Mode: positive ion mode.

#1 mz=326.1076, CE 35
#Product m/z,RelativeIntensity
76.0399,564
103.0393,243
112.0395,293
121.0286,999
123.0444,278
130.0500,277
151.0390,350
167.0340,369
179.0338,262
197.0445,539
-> N-Glycolylneuraminic acid, C11H19NO10, [M+H]+, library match (level 2). SMILES O=C(CO)NC1C(O)CC(O)(C(=O)O)OC1C(O)C(O)CO. Retention time: 7.8 min.
Fragment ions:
  76.0399: C2H6NO2+
  103.0393: C4H7O3+
  112.0395: C5H6NO2+
  121.0286: C7H5O2+
  123.0444: C7H7O2+
  130.0500: C5H8NO3+
  151.0390: C8H7O3+
  167.0340: C8H7O4+
  179.0338: C9H7O4+
  197.0445: C9H9O5+

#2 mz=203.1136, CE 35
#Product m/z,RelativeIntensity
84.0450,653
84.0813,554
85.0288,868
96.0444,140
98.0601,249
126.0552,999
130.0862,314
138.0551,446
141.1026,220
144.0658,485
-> Ion formula probably C7H15N4O3+. Retention time: 8.0 min.
Fragment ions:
  84.0450: C4H6NO+
  84.0813: C5H10N+
  85.0288: C4H5O2+
  96.0444: C5H6NO+
  98.0601: C5H8NO+
  126.0552: C6H8NO2+ (CH7N3O lost)
  130.0862: C6H12NO2+ (CH3N3O lost)
  144.0658: C6H10NO3+ (CH5N3 lost)

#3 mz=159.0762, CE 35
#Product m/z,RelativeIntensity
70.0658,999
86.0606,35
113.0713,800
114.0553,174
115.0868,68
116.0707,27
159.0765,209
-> The ion is C6H11N2O3+. Retention time: 8.0 min.
Fragment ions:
  70.0658: C4H8N+ (C2H3NO3 lost)
  113.0713: C5H9N2O+ (CH2O2 lost)
  114.0553: C5H8NO2+ (CH3NO lost)
  115.0868: C5H11N2O+ (CO2 lost)
  159.0765: C6H11N2O3+ (precursor)

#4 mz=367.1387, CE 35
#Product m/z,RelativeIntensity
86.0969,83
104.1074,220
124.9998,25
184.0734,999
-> The ion is C10H29N2O8P2+. Another ion of the same compound would help confirm this. Retention time: 8.3 min.
Fragment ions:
  86.0969: C5H12N+
  104.1074: C5H14NO+
  184.0734: C5H15NO4P+

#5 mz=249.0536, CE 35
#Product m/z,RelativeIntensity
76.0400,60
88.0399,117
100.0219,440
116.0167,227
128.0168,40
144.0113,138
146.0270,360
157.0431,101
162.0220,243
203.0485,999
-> C8H13N2O5S+; most likely C8H12N2O5S as [M+H]+. No structure assigned. Retention time: 8.3 min.
Structure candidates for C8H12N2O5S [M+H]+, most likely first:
  CC1(C(=O)O)NC(C(=O)NCC(=O)O)CS1 (in silico): 0.17
  O=C(O)CNC(=O)C1CSCC(C(=O)O)N1 (in silico): 0.03
  other: 0.80
Fragment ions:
  76.0400: C2H6NO2+
  88.0399: C3H6NO2+
  100.0219: C4H6NS+
  116.0167: C4H6NOS+
  128.0168: C5H6NOS+
  144.0113: C5H6NO2S+
  146.0270: C5H8NO2S+
  157.0431: C6H9N2OS+ (C2H4O4 lost)
  162.0220: C5H8NO3S+ (C3H5NO2 lost)
  203.0485: C7H11N2O3S+ (CH2O2 lost)

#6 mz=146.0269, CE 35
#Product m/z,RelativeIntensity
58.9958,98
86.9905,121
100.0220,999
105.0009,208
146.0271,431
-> The ion is C5H8NO2S+. Likely class: Carboxylic acids and derivatives. Possibly formed in the source. Retention time: 8.5 min.
Fragment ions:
  58.9958: C2H3S+ (C3H5NO2 lost)
  86.9905: C3H3OS+ (C2H5NO lost)
  100.0220: C4H6NS+ (CH2O2 lost)
  105.0009: C3H5O2S+ (C2H3N lost)
  146.0271: C5H8NO2S+ (precursor)

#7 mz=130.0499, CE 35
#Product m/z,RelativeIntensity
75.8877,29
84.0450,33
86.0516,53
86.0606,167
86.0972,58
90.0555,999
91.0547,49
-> The ion is C5H8NO3+. Possibly formed in the source. Retention time: 8.5 min.
Fragment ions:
  86.0606: C4H8NO+ (CO2 lost)

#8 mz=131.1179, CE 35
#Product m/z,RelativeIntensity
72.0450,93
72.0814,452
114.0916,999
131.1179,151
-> N-acetylputrescine, CC(=O)NCCCCN; C6H14N2O, [M+H]+. No standard was run. Likely class: Carboximidic acids and derivatives. Retention time: 9.0 min.
Structure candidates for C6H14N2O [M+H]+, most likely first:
  N-acetylputrescine, CC(=O)NCCCCN: 1.00
  other: 0.00
Fragment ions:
  72.0450: C3H6NO+ (C3H9N lost)
  72.0814: C4H10N+ (*CCCCN)
  114.0916: C6H12NO+ (NH3 lost)
  131.1179: C6H15N2O+ (precursor)

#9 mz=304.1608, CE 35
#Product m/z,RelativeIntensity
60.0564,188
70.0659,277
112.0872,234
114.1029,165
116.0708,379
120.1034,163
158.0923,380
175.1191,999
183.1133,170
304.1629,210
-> C11H22N5O5+; most likely C11H21N5O5 as [M+H]+. No structure assigned. Likely class: Carboxylic acids and derivatives. Retention time: 10.1 min.
Structure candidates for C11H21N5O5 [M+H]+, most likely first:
  gamma-Glutamylarginine, N=C(N)NCCCC(NC(=O)CCC(N)C(=O)O)C(=O)O: 0.45
  other: 0.55
Fragment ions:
  70.0659: C4H8N+
  112.0872: C5H10N3+
  114.1029: C5H12N3+
  116.0708: C5H10NO2+
  158.0923: C6H12N3O2+
  175.1191: C6H15N4O2+
  183.1133: C9H15N2O2+
  304.1629: C11H22N5O5+ (precursor)

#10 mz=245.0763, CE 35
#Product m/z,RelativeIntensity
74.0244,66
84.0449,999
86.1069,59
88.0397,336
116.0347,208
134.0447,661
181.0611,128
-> C9H13N2O6+; most likely C9H12N2O6 as [M+H]+. No structure assigned. Retention time: 10.6 min.
Structure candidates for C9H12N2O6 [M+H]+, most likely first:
  PyroGlu-Asp, O=C(O)CC(NC(=O)C1CCC(=O)N1)C(=O)O: 0.55
  other: 0.45
Fragment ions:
  74.0244: C2H4NO2+
  84.0449: C4H6NO+
  88.0397: C3H6NO2+
  116.0347: C4H6NO3+
  134.0447: C4H8NO4+
  181.0611: C8H9N2O3+ (CH2O2 + H2O lost)

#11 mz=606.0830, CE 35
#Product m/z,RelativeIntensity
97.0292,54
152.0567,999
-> Guanosine diphosphate mannose, Nc1nc2c(ncn2C2OC(COP(=O)(O)OP(=O)(O)OC3OC(CO)C(O)C(O)C3O)C(O)C2O)c(=O)[nH]1 or a close isomer (C16H25N5O16P2, [M+H]+). Likely class: Purine nucleotides. Retention time: 11.0 min.
Structure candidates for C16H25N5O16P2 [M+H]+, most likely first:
  Guanosine diphosphate mannose, Nc1nc2c(ncn2C2OC(COP(=O)(O)OP(=O)(O)OC3OC(CO)C(O)C(O)C3O)C(O)C2O)c(=O)[nH]1: 0.44
  Nc1nc2c(ncn2C2OC(COP(=O)(O)OP(=O)(O)OCC3OC(O)C(O)C(O)C3O)C(O)C2O)c(=O)[nH]1: 0.08
  Nc1nc2c(ncn2C2OC(COP(=O)(OC(CO)C(O)C(O)C(O)C=O)OP(=O)(O)O)C(O)C2O)c(=O)[nH]1: 0.07
  Nc1[nH]c(=O)nc2c1ncn2C1OC(COP(=O)(O)OP(=O)(O)OC2OC(CO)C(O)C(O)C2O)C(O)C1O: 0.04
  Nc1nc2c(ncn2C2OC(COP(=O)(O)OP(=O)(O)OC3(CO)OC(CO)C(O)C3O)C(O)C2O)c(=O)[nH]1: 0.04
  other: 0.33
Fragment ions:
  97.0292: C5H5O2+
  152.0567: C5H6N5O+

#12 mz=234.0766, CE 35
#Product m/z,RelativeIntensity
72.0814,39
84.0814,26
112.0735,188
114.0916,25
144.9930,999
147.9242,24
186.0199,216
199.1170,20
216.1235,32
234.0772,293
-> C7H17NNaO4S+; most likely C7H17NO4S as [M+Na]+. No structure assigned. Retention time: 11.3 min.
Structure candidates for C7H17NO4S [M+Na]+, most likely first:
  C[N+](C)(CCO)CCCS(=O)(=O)[O-]: 0.35
  3-[2-hydroxypropyl(methyl)amino]propane-1-sulfonic acid, CC(O)CN(C)CCCS(=O)(=O)O: 0.05
  CC[N+]([O-])(CC)CCCS(=O)(=O)O (in silico): 0.03
  other: 0.57
Fragment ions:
  112.0735: C4H11NNaO+
  144.9930: C3H6NaO3S+ (C4H11NO lost)
  234.0772: C7H17NNaO4S+ (precursor)

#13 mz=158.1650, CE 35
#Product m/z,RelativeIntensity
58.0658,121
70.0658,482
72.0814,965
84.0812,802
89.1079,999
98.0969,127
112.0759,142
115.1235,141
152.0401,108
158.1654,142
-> C8H20N3+; most likely C8H19N3 as [M+H]+. No structure assigned. Retention time: 14.4 min.
Structure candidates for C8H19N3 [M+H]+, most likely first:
  NCC=CCNCCCCN (in silico): 0.15
  CNCCCNCC=CCN (in silico): 0.03
  other: 0.82
Fragment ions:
  58.0658: C3H8N+
  70.0658: C4H8N+ (C4H12N2 lost)
  72.0814: C4H10N+ (C4H10N2 lost)
  84.0812: C5H10N+ (C3H10N2 lost)
  89.1079: C4H13N2+ (C4H7N lost)
  98.0969: C6H12N+ (C2H8N2 lost)
  115.1235: C6H15N2+ (C2H5N lost)
  158.1654: C8H20N3+ (precursor)

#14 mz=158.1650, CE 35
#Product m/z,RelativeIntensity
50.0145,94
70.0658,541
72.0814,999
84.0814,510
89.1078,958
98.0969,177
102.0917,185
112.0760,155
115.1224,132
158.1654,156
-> C8H20N3+; most likely C8H19N3 as [M+H]+. No structure assigned. Retention time: 14.9 min.
Structure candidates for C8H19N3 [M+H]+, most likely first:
  NCC=CCNCCCCN (in silico): 0.15
  CNCCCNCC=CCN (in silico): 0.03
  other: 0.82
Fragment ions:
  70.0658: C4H8N+ (C4H12N2 lost)
  72.0814: C4H10N+ (C4H10N2 lost)
  84.0814: C5H10N+ (C3H10N2 lost)
  89.1078: C4H13N2+ (C4H7N lost)
  98.0969: C6H12N+ (C2H8N2 lost)
  115.1224: C6H15N2+ (C2H5N lost)
  158.1654: C8H20N3+ (precursor)

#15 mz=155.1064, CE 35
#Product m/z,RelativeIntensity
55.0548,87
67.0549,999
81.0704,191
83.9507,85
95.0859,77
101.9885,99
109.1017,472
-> The ion is C9H15O2+. Retention time: 15.3 min.
Fragment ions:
  55.0548: C4H7+
  67.0549: C5H7+ (C4H8O2 lost)
  81.0704: C6H9+ (C3H6O2 lost)
  95.0859: C7H11+ (C2H4O2 lost)
  109.1017: C8H13+ (CH2O2 lost)

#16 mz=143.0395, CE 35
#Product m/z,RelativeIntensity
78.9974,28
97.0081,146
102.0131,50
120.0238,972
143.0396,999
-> No confident match or formula. Retention time: 20.5 min.

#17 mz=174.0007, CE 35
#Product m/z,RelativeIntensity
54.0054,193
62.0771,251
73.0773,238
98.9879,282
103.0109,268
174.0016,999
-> Unknown. Retention time: 21.6 min.

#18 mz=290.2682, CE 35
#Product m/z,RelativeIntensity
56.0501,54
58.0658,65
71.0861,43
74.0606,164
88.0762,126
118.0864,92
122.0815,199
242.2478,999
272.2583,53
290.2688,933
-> C16H36NO3+; most likely C16H35NO3 as [M+H]+. No structure assigned. Retention time: 23.1 min.
Structure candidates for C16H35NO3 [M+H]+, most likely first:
  N,N-bis(2-hydroxyethyl)dodecan-1-amine oxide, CCCCCCCCCCCC[N+]([O-])(CCO)CCO: 0.49
  other: 0.51
Fragment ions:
  56.0501: C3H6N+
  58.0658: C3H8N+
  71.0861: C5H11+
  74.0606: C3H8NO+
  88.0762: C4H10NO+
  118.0864: C5H12NO2+
  122.0815: C4H12NO3+
  242.2478: C15H32NO+ (CH4O2 lost)
  272.2583: C16H34NO2+ (H2O lost)
  290.2688: C16H36NO3+ (precursor)

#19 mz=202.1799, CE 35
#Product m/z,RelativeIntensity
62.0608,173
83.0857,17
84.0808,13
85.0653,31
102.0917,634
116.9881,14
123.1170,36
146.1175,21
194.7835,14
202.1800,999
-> Putatively 4-Hydroxy-1-(2-hydroxyethyl)-2,2,6,6-tetramethylpiperidine (C11H23NO2, [M+H]+): OCCN1C(C)(C)CC(O)CC1(C)C A positional isomer or stereoisomer could give the same spectrum. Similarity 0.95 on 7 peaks. Retention time: 23.3 min.
Fragment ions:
  62.0608: C2H8NO+
  83.0857: C6H11+
  84.0808: C5H10N+ tetrahydropyridinium (piperidine type)
  85.0653: C5H9O+
  102.0917: C5H12NO+
  123.1170: C9H15+ (C2H9NO2 lost)
  146.1175: C7H16NO2+ (C4H8 lost)
  202.1800: C11H24NO2+ (precursor)

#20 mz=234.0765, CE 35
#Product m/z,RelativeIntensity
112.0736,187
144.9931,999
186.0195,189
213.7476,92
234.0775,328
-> The ion is C7H17NNaO4S+. Retention time: 24.0 min.
Structure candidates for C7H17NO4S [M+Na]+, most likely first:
  C[N+](C)(CCO)CCCS(=O)(=O)[O-]: 0.11
  other: 0.89
Fragment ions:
  112.0736: C4H11NNaO+
  144.9931: C3H6NaO3S+ (C4H11NO lost)
  234.0775: C7H17NNaO4S+ (precursor)

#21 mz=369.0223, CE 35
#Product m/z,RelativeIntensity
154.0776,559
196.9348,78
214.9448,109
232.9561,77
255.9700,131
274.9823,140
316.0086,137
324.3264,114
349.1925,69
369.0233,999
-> No confident match or formula. Retention time: 25.1 min.

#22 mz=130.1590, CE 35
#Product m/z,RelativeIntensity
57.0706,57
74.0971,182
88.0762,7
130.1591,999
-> The ion is C8H20N+. Retention time: 27.5 min.
Fragment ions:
  57.0706: C4H9+ (C4H11N lost)
  74.0971: C4H12N+ (C4H8 lost)
  130.1591: C8H20N+ (precursor)

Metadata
Organism or sample type: Mus musculus
Acquired on: Thermo Q Exactive Orbitrap
Preparation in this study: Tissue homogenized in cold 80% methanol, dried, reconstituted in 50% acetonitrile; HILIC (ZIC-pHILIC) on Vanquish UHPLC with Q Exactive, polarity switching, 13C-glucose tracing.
This injection: method: HILIC, polarity switching, 13C-glucose tracing; genotype: wild type; material: placenta; chromatography: HILIC; SeQuant ZIC-HILIC (150 x 2.1mm,5um)
Dataset: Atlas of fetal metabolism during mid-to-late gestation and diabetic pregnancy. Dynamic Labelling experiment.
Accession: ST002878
